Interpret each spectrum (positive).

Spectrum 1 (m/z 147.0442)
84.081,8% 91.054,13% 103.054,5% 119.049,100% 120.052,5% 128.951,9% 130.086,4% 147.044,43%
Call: The ion is C9H7O2+. May be an in-source fragment. Eluted at 1.1 min.
Annotated peaks: 147.044 = C9H7O2+ (precursor); 119.049 = C8H7O+; 103.054 = C8H7+; 91.054 = C7H7+

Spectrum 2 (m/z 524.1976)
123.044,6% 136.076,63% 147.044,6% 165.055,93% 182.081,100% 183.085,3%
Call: The ion is best explained as C21H34NO14+. Eluted at 1.1 min.
Annotated peaks: 182.081 = C9H12NO3+; 165.055 = C9H9O3+; 147.044 = C9H7O2+; 123.044 = C7H7O2+

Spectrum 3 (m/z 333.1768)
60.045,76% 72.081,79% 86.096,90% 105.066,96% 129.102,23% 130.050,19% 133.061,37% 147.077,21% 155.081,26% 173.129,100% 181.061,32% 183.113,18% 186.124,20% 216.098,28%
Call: Likely formula C13H24N4O6 ([M+H]+, ion C13H25N4O6+). Eluted at 1.1 min.
Annotated peaks: 216.098 = C8H14N3O4+; 186.124 = C8H16N3O2+; 183.113 = C9H15N2O2+; 181.061 = C8H9N2O3+; 173.129 = C8H17N2O2+; 155.081 = C7H11N2O2+; 147.077 = C5H11N2O3+; 133.061 = C4H9N2O3+; 130.050 = C5H8NO3+; 129.102 = C6H13N2O+; 105.066 = C3H9N2O2+; 86.096 = C5H12N+; 72.081 = C4H10N+; 60.045 = C2H6NO+

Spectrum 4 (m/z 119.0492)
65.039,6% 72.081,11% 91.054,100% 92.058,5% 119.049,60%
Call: The ion is C8H7O+. May be an in-source fragment. Eluted at 1.1 min.
Annotated peaks: 119.049 = C8H7O+ (precursor); 91.054 = C7H7+; 65.039 = C5H5+

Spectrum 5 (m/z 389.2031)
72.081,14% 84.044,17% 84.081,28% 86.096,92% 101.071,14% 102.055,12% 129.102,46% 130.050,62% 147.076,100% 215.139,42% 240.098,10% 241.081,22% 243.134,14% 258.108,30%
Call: Likely formula C16H28N4O7 ([M+H]+, ion C16H29N4O7+). Eluted at 1.1 min.
Possible structures for C16H28N4O7 [M+H]+ (probability): Leu-Glu-Gln, CC(C)CC(N)C(=O)NC(CCC(=O)O)C(=O)NC(CCC(N)=O)C(=O)O 0.08; Ile-Glu-Gln, CCC(C)C(N)C(=O)NC(CCC(=O)O)C(=O)NC(CCC(N)=O)C(=O)O 0.06; other 0.86
Annotated peaks: 258.108 = C10H16N3O5+; 243.134 = C11H19N2O4+; 241.081 = C10H13N2O5+; 240.098 = C10H14N3O4+; 215.139 = C10H19N2O3+; 147.076 = C5H11N2O3+; 130.050 = C5H8NO3+; 129.102 = C6H13N2O+; 102.055 = C4H8NO2+; 101.071 = C4H9N2O+; 86.096 = C5H12N+; 84.081 = C5H10N+; 84.044 = C4H6NO+; 72.081 = C4H10N+

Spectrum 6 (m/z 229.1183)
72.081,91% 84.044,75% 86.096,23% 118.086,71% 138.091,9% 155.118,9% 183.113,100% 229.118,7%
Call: The ion is C10H17N2O4+. Likely class: Carboxylic acids and derivatives. Eluted at 1.2 min.
Annotated peaks: 229.118 = C10H17N2O4+ (precursor); 183.113 = C9H15N2O2+; 155.118 = C8H15N2O+; 138.091 = C8H12NO+; 118.086 = C5H12NO2+; 86.096 = C5H12N+; 84.044 = C4H6NO+; 72.081 = C4H10N+

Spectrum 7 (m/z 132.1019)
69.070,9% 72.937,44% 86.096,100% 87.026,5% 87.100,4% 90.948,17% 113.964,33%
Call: The ion is C6H14NO2+. Likely class: Carboxylic acids and derivatives. May be an in-source fragment. Eluted at 1.2 min.
Annotated peaks: 86.096 = C5H12N+; 69.070 = C5H9+

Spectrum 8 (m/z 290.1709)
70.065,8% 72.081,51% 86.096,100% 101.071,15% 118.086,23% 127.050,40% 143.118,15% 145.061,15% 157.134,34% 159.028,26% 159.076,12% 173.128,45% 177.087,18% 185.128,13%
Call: Likely formula C12H23N3O5 ([M+H]+, ion C12H24N3O5+). Eluted at 1.2 min.
Possible structures for C12H23N3O5 [M+H]+ (probability): Leu-Ala-Ser, CC(C)CC(N)C(=O)NC(C)C(=O)NC(CO)C(=O)O 0.14; other 0.86
Annotated peaks: 185.128 = C9H17N2O2+; 177.087 = C6H13N2O4+; 173.128 = C8H17N2O2+; 159.076 = C6H11N2O3+; 159.028 = C4H5N3O4+•; 157.134 = C8H17N2O+; 145.061 = C5H9N2O3+; 143.118 = C7H15N2O+; 127.050 = C5H7N2O2+; 118.086 = C5H12NO2+; 101.071 = C4H9N2O+; 86.096 = C5H12N+; 72.081 = C4H10N+; 70.065 = C4H8N+

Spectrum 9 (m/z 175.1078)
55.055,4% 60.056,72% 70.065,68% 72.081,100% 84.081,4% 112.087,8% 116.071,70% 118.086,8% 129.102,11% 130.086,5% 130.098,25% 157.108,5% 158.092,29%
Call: Likely formula C7H14N2O3 ([M+H]+, ion C7H15N2O3+). Likely class: Carboxylic acids and derivatives. Eluted at 1.3 min.
Possible structures for C7H14N2O3 [M+H]+ (probability): Gly-Val, CC(C)C(NC(=O)CN)C(=O)O 0.50; other 0.50
Annotated peaks: 130.086 = C6H12NO2+; 129.102 = C6H13N2O+; 118.086 = C5H12NO2+; 116.071 = C5H10NO2+; 84.081 = C5H10N+; 72.081 = C4H10N+; 70.065 = C4H8N+

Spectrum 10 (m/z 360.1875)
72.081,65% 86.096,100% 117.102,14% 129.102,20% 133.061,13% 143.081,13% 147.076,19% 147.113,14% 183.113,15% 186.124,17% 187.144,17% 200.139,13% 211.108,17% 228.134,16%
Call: Likely formula C14H25N5O6 ([M+H]+, ion C14H26N5O6+). Likely class: Polypeptides. Eluted at 1.3 min.
Possible structures for C14H25N5O6 [M+H]+ (probability): CC(C)C(N)C(=O)NCC(=O)NCC(=O)NC(CCC(N)=O)C(=O)O (in silico) 0.19; other 0.81
Annotated peaks: 228.134 = C10H18N3O3+; 211.108 = C10H15N2O3+; 200.139 = C9H18N3O2+; 187.144 = C9H19N2O2+; 186.124 = C8H16N3O2+; 183.113 = C9H15N2O2+; 147.113 = C6H15N2O2+; 147.076 = C5H11N2O3+; 143.081 = C6H11N2O2+; 133.061 = C4H9N2O3+; 129.102 = C6H13N2O+; 117.102 = C5H13N2O+; 86.096 = C5H12N+; 72.081 = C4H10N+

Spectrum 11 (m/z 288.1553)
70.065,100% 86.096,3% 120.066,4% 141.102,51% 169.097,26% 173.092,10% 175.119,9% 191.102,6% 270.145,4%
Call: Likely formula C12H21N3O5 ([M+H]+, ion C12H22N3O5+). Likely class: Carboxylic acids and derivatives. Eluted at 1.4 min.
Possible structures for C12H21N3O5 [M+H]+ (probability): Pro-Ala-Thr, CC(NC(=O)C1CCCN1)C(=O)NC(C(=O)O)C(C)O 0.50; other 0.50
Annotated peaks: 270.145 = C12H20N3O4+; 191.102 = C7H15N2O4+; 173.092 = C7H13N2O3+; 169.097 = C8H13N2O2+; 141.102 = C7H13N2O+; 70.065 = C4H8N+

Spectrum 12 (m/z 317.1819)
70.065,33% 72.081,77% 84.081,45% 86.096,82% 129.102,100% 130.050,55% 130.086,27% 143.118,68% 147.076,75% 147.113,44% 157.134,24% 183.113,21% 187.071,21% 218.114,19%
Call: Likely formula C13H24N4O5 ([M+H]+, ion C13H25N4O5+). Eluted at 1.4 min.
Annotated peaks: 218.114 = C8H16N3O4+; 187.071 = C7H11N2O4+; 183.113 = C9H15N2O2+; 157.134 = C8H17N2O+; 147.113 = C6H15N2O2+; 147.076 = C5H11N2O3+; 143.118 = C7H15N2O+; 130.086 = C6H12NO2+; 130.050 = C5H8NO3+; 129.102 = C6H13N2O+; 86.096 = C5H12N+; 84.081 = C5H10N+; 72.081 = C4H10N+; 70.065 = C4H8N+

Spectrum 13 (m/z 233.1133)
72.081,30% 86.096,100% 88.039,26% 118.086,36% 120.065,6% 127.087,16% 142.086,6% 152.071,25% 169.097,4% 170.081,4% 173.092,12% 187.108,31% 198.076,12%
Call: Likely formula C9H16N2O5 ([M+H]+, ion C9H17N2O5+). Likely class: Carboxylic acids and derivatives. Eluted at 1.4 min.
Possible structures for C9H16N2O5 [M+H]+ (probability): Aspartyl-Valine, CC(C)C(NC(=O)C(N)CC(=O)O)C(=O)O 0.18; other 0.82
Annotated peaks: 198.076 = C9H12NO4+; 187.108 = C8H15N2O3+; 173.092 = C7H13N2O3+; 169.097 = C8H13N2O2+; 152.071 = C8H10NO2+; 142.086 = C7H12NO2+; 127.087 = C6H11N2O+; 120.065 = C4H10NO3+; 118.086 = C5H12NO2+; 88.039 = C3H6NO2+; 86.096 = C5H12N+; 72.081 = C4H10N+

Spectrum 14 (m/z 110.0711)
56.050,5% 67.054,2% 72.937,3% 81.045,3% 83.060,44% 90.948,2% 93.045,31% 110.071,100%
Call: The ion is C5H8N3+. May be an in-source fragment. Eluted at 1.4 min.
Annotated peaks: 110.071 = C5H8N3+ (precursor); 93.045 = C5H5N2+; 83.060 = C4H7N2+; 81.045 = C4H5N2+; 56.050 = C3H6N+

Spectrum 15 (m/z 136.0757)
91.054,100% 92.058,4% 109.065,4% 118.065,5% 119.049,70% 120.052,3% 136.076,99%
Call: The ion is C8H10NO+. May be an in-source fragment. Eluted at 1.4 min.
Annotated peaks: 136.076 = C8H10NO+ (precursor); 119.049 = C8H7O+; 118.065 = C8H8N+; 91.054 = C7H7+

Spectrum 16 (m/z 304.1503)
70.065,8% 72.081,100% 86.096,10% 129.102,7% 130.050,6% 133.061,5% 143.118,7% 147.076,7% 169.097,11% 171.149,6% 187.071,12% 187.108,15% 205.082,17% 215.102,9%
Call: Likely formula C12H21N3O6 ([M+H]+, ion C12H22N3O6+). Eluted at 1.4 min.
Possible structures for C12H21N3O6 [M+H]+ (probability): Val-Glu-Gly, CC(C)C(N)C(=O)NC(CCC(=O)O)C(=O)NCC(=O)O 0.13; other 0.87
Annotated peaks: 215.102 = C9H15N2O4+; 205.082 = C7H13N2O5+; 187.108 = C8H15N2O3+; 187.071 = C7H11N2O4+; 171.149 = C9H19N2O+; 169.097 = C8H13N2O2+; 147.076 = C5H11N2O3+; 143.118 = C7H15N2O+; 133.061 = C4H9N2O3+; 130.050 = C5H8NO3+; 129.102 = C6H13N2O+; 86.096 = C5H12N+; 72.081 = C4H10N+; 70.065 = C4H8N+

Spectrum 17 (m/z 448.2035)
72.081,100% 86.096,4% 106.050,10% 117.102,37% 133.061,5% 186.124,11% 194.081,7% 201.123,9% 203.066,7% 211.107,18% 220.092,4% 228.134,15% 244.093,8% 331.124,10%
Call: Likely formula C17H29N5O9 ([M+H]+, ion C17H30N5O9+). Eluted at 1.4 min.
Annotated peaks: 331.124 = C12H19N4O7+; 244.093 = C9H14N3O5+; 228.134 = C10H18N3O3+; 211.107 = C10H15N2O3+; 203.066 = C7H11N2O5+; 201.123 = C9H17N2O3+; 194.081 = C10H12NO3+; 186.124 = C8H16N3O2+; 133.061 = C4H9N2O3+; 117.102 = C5H13N2O+; 106.050 = C3H8NO3+; 86.096 = C5H12N+; 72.081 = C4H10N+

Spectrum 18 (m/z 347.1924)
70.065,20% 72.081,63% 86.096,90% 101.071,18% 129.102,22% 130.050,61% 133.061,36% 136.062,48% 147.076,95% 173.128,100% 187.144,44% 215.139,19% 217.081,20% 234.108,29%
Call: Likely formula C14H26N4O6 ([M+H]+, ion C14H27N4O6+). Likely class: Polypeptides. Eluted at 1.4 min.
Annotated peaks: 234.108 = C8H16N3O5+; 217.081 = C8H13N2O5+; 215.139 = C10H19N2O3+; 187.144 = C9H19N2O2+; 173.128 = C8H17N2O2+; 147.076 = C5H11N2O3+; 133.061 = C4H9N2O3+; 130.050 = C5H8NO3+; 129.102 = C6H13N2O+; 101.071 = C4H9N2O+; 86.096 = C5H12N+; 72.081 = C4H10N+; 70.065 = C4H8N+

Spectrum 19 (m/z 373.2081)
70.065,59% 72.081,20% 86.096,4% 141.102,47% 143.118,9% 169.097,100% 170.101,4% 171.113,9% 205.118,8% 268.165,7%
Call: The ion is C16H29N4O6+. Likely class: Polypeptides. Eluted at 1.4 min.
Annotated peaks: 268.165 = C13H22N3O3+; 205.118 = C8H17N2O4+; 171.113 = C8H15N2O2+; 169.097 = C8H13N2O2+; 143.118 = C7H15N2O+; 141.102 = C7H13N2O+; 86.096 = C5H12N+; 72.081 = C4H10N+; 70.065 = C4H8N+

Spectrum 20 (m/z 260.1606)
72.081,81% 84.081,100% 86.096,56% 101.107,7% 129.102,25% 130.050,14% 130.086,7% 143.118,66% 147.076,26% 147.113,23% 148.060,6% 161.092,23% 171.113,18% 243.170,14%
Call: Likely formula C11H21N3O4 ([M+H]+, ion C11H22N3O4+). Eluted at 1.4 min.
Annotated peaks: 171.113 = C8H15N2O2+; 161.092 = C6H13N2O3+; 148.060 = C5H10NO4+; 147.113 = C6H15N2O2+; 147.076 = C5H11N2O3+; 143.118 = C7H15N2O+; 130.086 = C6H12NO2+; 130.050 = C5H8NO3+; 129.102 = C6H13N2O+; 101.107 = C5H13N2+; 86.096 = C5H12N+; 84.081 = C5H10N+; 72.081 = C4H10N+

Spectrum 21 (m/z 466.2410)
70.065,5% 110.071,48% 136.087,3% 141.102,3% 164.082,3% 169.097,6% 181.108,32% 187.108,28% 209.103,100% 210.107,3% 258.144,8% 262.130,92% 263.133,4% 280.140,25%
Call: Likely formula C20H31N7O6 ([M+H]+, ion C20H32N7O6+). Likely class: Polypeptides. Eluted at 1.4 min.
Possible structures for C20H31N7O6 [M+H]+ (probability): CC(N)C(=O)NC(Cc1cnc[nH]1)C(=O)NC(C)C(=O)N1CCCC1C(=O)NC(C)C(=O)O (in silico) 0.20; other 0.80
Annotated peaks: 280.140 = C12H18N5O3+; 262.130 = C12H16N5O2+; 258.144 = C11H20N3O4+; 209.103 = C9H13N4O2+; 187.108 = C8H15N2O3+; 181.108 = C8H13N4O+; 169.097 = C8H13N2O2+; 110.071 = C5H8N3+; 70.065 = C4H8N+

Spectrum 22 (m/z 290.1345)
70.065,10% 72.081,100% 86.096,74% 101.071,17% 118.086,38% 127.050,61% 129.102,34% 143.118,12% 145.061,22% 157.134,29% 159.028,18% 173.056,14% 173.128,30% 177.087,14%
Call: Likely formula C11H19N3O6 ([M+H]+, ion C11H20N3O6+). Eluted at 1.5 min.
Possible structures for C11H19N3O6 [M+H]+ (probability): Gly-Asp-Val, CC(C)C(NC(=O)C(CC(=O)O)NC(=O)CN)C(=O)O 0.47; other 0.53
Annotated peaks: 177.087 = C6H13N2O4+; 173.128 = C8H17N2O2+; 173.056 = C6H9N2O4+; 159.028 = C4H5N3O4+•; 157.134 = C8H17N2O+; 145.061 = C5H9N2O3+; 143.118 = C7H15N2O+; 129.102 = C6H13N2O+; 127.050 = C5H7N2O2+; 118.086 = C5H12NO2+; 101.071 = C4H9N2O+; 86.096 = C5H12N+; 72.081 = C4H10N+; 70.065 = C4H8N+

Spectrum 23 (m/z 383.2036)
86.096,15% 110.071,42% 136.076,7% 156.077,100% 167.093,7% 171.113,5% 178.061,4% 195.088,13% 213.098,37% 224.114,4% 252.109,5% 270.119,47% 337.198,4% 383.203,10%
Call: Likely formula C16H26N6O5 ([M+H]+, ion C16H27N6O5+). Likely class: Polypeptides. Eluted at 1.5 min.
Possible structures for C16H26N6O5 [M+H]+ (probability): CC(N)C(=O)NC(C(=O)NCC(=O)NC(Cc1cnc[nH]1)C(=O)O)C(C)C (in silico) 0.18; other 0.82
Annotated peaks: 383.203 = C16H27N6O5+ (precursor); 337.198 = C15H25N6O3+; 270.119 = C10H16N5O4+; 252.109 = C10H14N5O3+; 213.098 = C8H13N4O3+; 195.088 = C8H11N4O2+; 171.113 = C8H15N2O2+; 167.093 = C7H11N4O+; 156.077 = C6H10N3O2+; 136.076 = C8H10NO+; 110.071 = C5H8N3+; 86.096 = C5H12N+

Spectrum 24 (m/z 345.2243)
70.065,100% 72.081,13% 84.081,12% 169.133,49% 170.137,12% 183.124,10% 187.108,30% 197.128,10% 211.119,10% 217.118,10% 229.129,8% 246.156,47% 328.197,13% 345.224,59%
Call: Likely formula C14H28N6O4 ([M+H]+, ion C14H29N6O4+). Eluted at 1.5 min.
Possible structures for C14H28N6O4 [M+H]+ (probability): Val-Arg-Ala, CC(NC(=O)C(CCCN=C(N)N)NC(=O)C(N)C(C)C)C(=O)O 0.28; other 0.72
Annotated peaks: 345.224 = C14H29N6O4+ (precursor); 328.197 = C14H26N5O4+; 246.156 = C9H20N5O3+; 229.129 = C9H17N4O3+; 217.118 = C9H17N2O4+; 211.119 = C9H15N4O2+; 197.128 = C10H17N2O2+; 187.108 = C8H15N2O3+; 183.124 = C8H15N4O+; 169.133 = C9H17N2O+; 84.081 = C5H10N+; 72.081 = C4H10N+; 70.065 = C4H8N+

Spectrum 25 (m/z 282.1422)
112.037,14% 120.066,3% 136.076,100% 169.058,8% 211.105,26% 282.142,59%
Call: Likely formula C11H21N3O4 ([M+Na]+, ion C11H21N3NaO4+). Eluted at 1.5 min.
Annotated peaks: 282.142 = C11H21N3NaO4+ (precursor); 211.105 = C8H16N2NaO3+; 169.058 = C5H10N2NaO3+; 136.076 = C8H10NO+; 112.037 = C3H7NNaO2+

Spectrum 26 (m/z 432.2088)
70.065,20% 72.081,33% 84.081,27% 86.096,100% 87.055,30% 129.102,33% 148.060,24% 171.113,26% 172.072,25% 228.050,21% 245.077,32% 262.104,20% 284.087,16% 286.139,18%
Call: Likely formula C17H29N5O8 ([M+H]+, ion C17H30N5O8+). Likely class: Polypeptides. Eluted at 1.5 min.
Possible structures for C17H29N5O8 [M+H]+ (probability): CCC(C)C(N)C(=O)NCC(=O)NC(CC(N)=O)C(=O)NC(CCC(=O)O)C(=O)O (in silico) 0.10; other 0.90
Annotated peaks: 286.139 = C12H20N3O5+; 284.087 = C11H14N3O6+; 262.104 = C9H16N3O6+; 245.077 = C9H13N2O6+; 228.050 = C9H10NO6+; 172.072 = C6H10N3O3+; 171.113 = C8H15N2O2+; 148.060 = C5H10NO4+; 129.102 = C6H13N2O+; 87.055 = C3H7N2O+; 86.096 = C5H12N+; 84.081 = C5H10N+; 72.081 = C4H10N+; 70.065 = C4H8N+

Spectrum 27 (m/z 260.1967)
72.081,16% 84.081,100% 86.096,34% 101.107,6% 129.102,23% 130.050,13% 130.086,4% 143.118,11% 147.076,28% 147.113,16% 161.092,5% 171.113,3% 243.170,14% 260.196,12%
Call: H-Lys-Leu-OH, CC(C)CC(NC(=O)C(N)CCCCN)C(=O)O or a close isomer (C12H25N3O3, [M+H]+). Likely class: Carboxylic acids and derivatives. Eluted at 1.5 min.
Possible structures for C12H25N3O3 [M+H]+ (probability): H-Lys-Leu-OH, CC(C)CC(NC(=O)C(N)CCCCN)C(=O)O 0.32; Lysyl-Isoleucine, CCC(C)C(NC(=O)C(N)CCCCN)C(=O)O 0.04; other 0.64
Annotated peaks: 260.196 = C12H26N3O3+ (precursor); 243.170 = C12H23N2O3+; 161.092 = C6H13N2O3+; 147.113 = C6H15N2O2+; 147.076 = C5H11N2O3+; 143.118 = C7H15N2O+; 130.086 = C6H12NO2+; 130.050 = C5H8NO3+; 129.102 = C6H13N2O+; 101.107 = C5H13N2+; 86.096 = C5H12N+; 84.081 = C5H10N+; 72.081 = C4H10N+

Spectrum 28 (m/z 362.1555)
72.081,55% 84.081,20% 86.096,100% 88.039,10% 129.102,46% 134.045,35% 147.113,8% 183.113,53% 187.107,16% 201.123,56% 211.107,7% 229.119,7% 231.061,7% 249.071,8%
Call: Likely formula C14H23N3O8 ([M+H]+, ion C14H24N3O8+). Likely class: Polypeptides. Eluted at 1.5 min.
Possible structures for C14H23N3O8 [M+H]+ (probability): Leu-Asp-Asp, CC(C)CC(N)C(=O)NC(CC(=O)O)C(=O)NC(CC(=O)O)C(=O)O 0.06; Ile-Asp-Asp, CCC(C)C(N)C(=O)NC(CC(=O)O)C(=O)NC(CC(=O)O)C(=O)O 0.05; other 0.89
Annotated peaks: 231.061 = C8H11N2O6+; 229.119 = C10H17N2O4+; 211.107 = C10H15N2O3+; 201.123 = C9H17N2O3+; 187.107 = C8H15N2O3+; 183.113 = C9H15N2O2+; 147.113 = C6H15N2O2+; 134.045 = C4H8NO4+; 129.102 = C6H13N2O+; 88.039 = C3H6NO2+; 86.096 = C5H12N+; 84.081 = C5H10N+; 72.081 = C4H10N+

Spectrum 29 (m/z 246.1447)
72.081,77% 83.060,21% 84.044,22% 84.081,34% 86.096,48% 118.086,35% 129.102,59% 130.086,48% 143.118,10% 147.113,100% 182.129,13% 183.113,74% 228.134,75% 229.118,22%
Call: The ion is C10H20N3O4+. Likely class: Carboxylic acids and derivatives. May be an in-source fragment. Eluted at 1.5 min.
Annotated peaks: 229.118 = C10H17N2O4+; 228.134 = C10H18N3O3+; 183.113 = C9H15N2O2+; 182.129 = C9H16N3O+; 147.113 = C6H15N2O2+; 143.118 = C7H15N2O+; 130.086 = C6H12NO2+; 129.102 = C6H13N2O+; 118.086 = C5H12NO2+; 86.096 = C5H12N+; 84.081 = C5H10N+; 84.044 = C4H6NO+; 83.060 = C4H7N2+; 72.081 = C4H10N+

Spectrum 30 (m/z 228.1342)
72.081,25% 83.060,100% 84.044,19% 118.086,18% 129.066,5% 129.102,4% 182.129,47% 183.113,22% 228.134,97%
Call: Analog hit: Pyroglutamylvaline | CC(C)C(NC(=O)C1CCC(=O)N1)C(=O)O | [M+H]+ | delta -0.9840 | +HN -O. So [M+H]+ of C10H17N3O3. Treat the relationship as a lead only. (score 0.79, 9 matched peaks) Possibly an in-source product of scan 29. Eluted at 1.6 min.
Annotated peaks: 228.134 = C10H18N3O3+ (precursor); 183.113 = C9H15N2O2+; 182.129 = C9H16N3O+; 129.066 = C5H9N2O2+; 118.086 = C5H12NO2+; 84.044 = C4H6NO+; 83.060 = C4H7N2+; 72.081 = C4H10N+

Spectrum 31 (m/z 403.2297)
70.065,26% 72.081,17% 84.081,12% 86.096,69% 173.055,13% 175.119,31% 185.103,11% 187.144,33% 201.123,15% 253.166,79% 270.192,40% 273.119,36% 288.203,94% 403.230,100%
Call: Likely formula C16H30N6O6 ([M+H]+, ion C16H31N6O6+). Likely class: Polypeptides. Eluted at 1.6 min.
Possible structures for C16H30N6O6 [M+H]+ (probability): Arg-Ile-Asp, CCC(C)C(NC(=O)C(N)CCCN=C(N)N)C(=O)NC(CC(=O)O)C(=O)O 0.09; Arg-Leu-Asp, CC(C)CC(NC(=O)C(N)CCCN=C(N)N)C(=O)NC(CC(=O)O)C(=O)O 0.09; other 0.82
Annotated peaks: 403.230 = C16H31N6O6+ (precursor); 288.203 = C12H26N5O3+; 273.119 = C10H17N4O5+; 270.192 = C12H24N5O2+; 253.166 = C12H21N4O2+; 201.123 = C9H17N2O3+; 187.144 = C9H19N2O2+; 185.103 = C7H13N4O2+; 175.119 = C6H15N4O2+; 173.055 = C6H9N2O4+; 86.096 = C5H12N+; 84.081 = C5H10N+; 72.081 = C4H10N+; 70.065 = C4H8N+

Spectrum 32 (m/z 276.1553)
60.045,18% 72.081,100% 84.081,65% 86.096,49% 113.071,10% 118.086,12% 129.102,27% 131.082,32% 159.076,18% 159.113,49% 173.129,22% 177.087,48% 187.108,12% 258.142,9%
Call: Likely formula C11H21N3O5 ([M+H]+, ion C11H22N3O5+). Eluted at 1.6 min.
Annotated peaks: 187.108 = C8H15N2O3+; 177.087 = C6H13N2O4+; 173.129 = C8H17N2O2+; 159.113 = C7H15N2O2+; 159.076 = C6H11N2O3+; 131.082 = C5H11N2O2+; 129.102 = C6H13N2O+; 118.086 = C5H12NO2+; 113.071 = C5H9N2O+; 86.096 = C5H12N+; 84.081 = C5H10N+; 72.081 = C4H10N+; 60.045 = C2H6NO+

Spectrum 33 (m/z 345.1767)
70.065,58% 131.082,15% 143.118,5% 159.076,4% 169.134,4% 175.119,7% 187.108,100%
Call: Likely formula C14H24N4O6 ([M+H]+, ion C14H25N4O6+). Likely class: Polypeptides. Eluted at 1.6 min.
Possible structures for C14H24N4O6 [M+H]+ (probability): CC(NC(=O)C1CCCN1C(=O)C(NC(=O)CN)C(C)O)C(=O)O (in silico) 0.13; CC(NC(=O)C1CCCN1C(=O)C(C)NC(=O)C(N)CO)C(=O)O (in silico) 0.05; CC(N)C(=O)NC(CO)C(=O)N1CCCC1C(=O)NC(C)C(=O)O (in silico) 0.03; other 0.79
Annotated peaks: 187.108 = C8H15N2O3+; 175.119 = C6H15N4O2+; 169.134 = C9H17N2O+; 159.076 = C6H11N2O3+; 143.118 = C7H15N2O+; 131.082 = C5H11N2O2+; 70.065 = C4H8N+

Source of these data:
Organism listed for the study: Mammalia
Mass spectrometer: Q Exactive
Extract: 50% methanol
Method: LC-MS/MS, Q Exactive, DDA
Material: in vitro digested food
Data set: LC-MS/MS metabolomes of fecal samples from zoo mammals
